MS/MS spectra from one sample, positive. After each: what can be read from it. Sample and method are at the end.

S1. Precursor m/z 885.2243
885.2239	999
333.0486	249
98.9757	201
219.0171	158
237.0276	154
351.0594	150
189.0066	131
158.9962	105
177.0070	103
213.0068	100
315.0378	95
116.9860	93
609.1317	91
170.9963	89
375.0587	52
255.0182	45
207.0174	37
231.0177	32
Not annotated. CE 27.5.

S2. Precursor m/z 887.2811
271.0597	999	C15H11O5+
595.1649	115	C27H31O15+
85.0290	61	C4H5O2+
433.1123	43	C21H21O10+
71.0499	41	C4H7O+
272.0630	29
153.0181	23
Ion C39H51O23+, likely [M+H]+ of C39H50O23; structure open. Estimated probability 0.98. CE 27.5.
Possible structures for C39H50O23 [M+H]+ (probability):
- CC1OC(OCC2OC(Oc3cc(O)c4c(=O)cc(-c5ccc(OC6OC(CO)C(O)C(O)C6O)cc5)oc4c3)C(OC3OC(C)C(O)C(O)C3O)C(O)C2O)C(O)C(O)C1O (in silico) (0.06)
- CC1OC(OCC2OC(Oc3ccc(-c4cc(=O)c5c(O)cc(OC6OC(CO)C(O)C(O)C6OC6OC(C)C(O)C(O)C6O)cc5o4)cc3)C(O)C(O)C2O)C(O)C(O)C1O (in silico) (0.05)
- CC1OC(OCC2OC(Oc3ccc(-c4cc(=O)c5c(O)cc(OC6OC(COC7OC(C)C(O)C(O)C7O)C(O)C(O)C6O)cc5o4)cc3)C(O)C(O)C2O)C(O)C(O)C1O (in silico) (0.04)
- not listed (0.85)

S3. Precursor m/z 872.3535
145.0857	999	C7H13O3+
71.0498	339	C4H7O+
137.0595	237	C8H9O2+
175.0752	182	C11H11O2+
127.0753	176	C7H11O2+
191.0911	110	C8H15O5+
131.0702	85	C6H11O3+
187.0749	79	C12H11O2+
85.0653	59	C5H9O+
113.0598	51	C6H9O2+
335.1334	49	C14H23O9+
235.0958	46	C13H15O4+
160.0516	42
341.1380	34
173.0808	33
205.0856	32
323.1277	32
311.1259	31
Ion C40H58NO20+, likely [M+NH4]+ of C40H54O20; structure open. Estimated probability 0.99. CE 27.5.

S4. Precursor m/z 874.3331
85.0289	999	C4H5O2+
103.0393	424	C4H7O3+
127.0389	382	C6H7O3+
205.0858	373	C12H13O3+
277.0914	354	C11H17O8+
163.0599	325	C6H11O5+
97.0288	303	C5H5O2+
173.0596	260	C11H9O2+
115.0392	231	C5H7O3+
145.0495	214	C6H9O4+
265.1067	186	C14H17O5+
167.0702	184	C9H11O3+
217.0856	171	C13H13O3+
99.0444	168	C5H7O2+
69.0342	159	C4H5O+
175.0601	158	C7H11O5+
190.0624	142	C11H10O3+•
145.0647	127	C10H9O+
Ion C39H56NO21+, likely [M+NH4]+ of C39H52O21; structure open. Estimated probability 0.97. CE 27.5.

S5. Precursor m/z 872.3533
145.0857	999	C7H13O3+
71.0498	344	C4H7O+
127.0753	174	C7H11O2+
137.0595	160	C8H9O2+
175.0752	160	C11H11O2+
191.0911	115	C8H15O5+
131.0702	85	C6H11O3+
187.0751	65	C12H11O2+
113.0599	59	C6H9O2+
85.0653	58	C5H9O+
335.1331	48	C14H23O9+
235.0961	35
341.1379	33
97.0288	32
160.0518	32
127.0390	30
173.0808	30
109.0285	29
Ion C40H58NO20+, likely [M+NH4]+ of C40H54O20; structure open. Estimated probability 0.99. CE 27.5.

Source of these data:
Species named by the depositors: Clematis chinensis
Acquired on: Q Exactive
Data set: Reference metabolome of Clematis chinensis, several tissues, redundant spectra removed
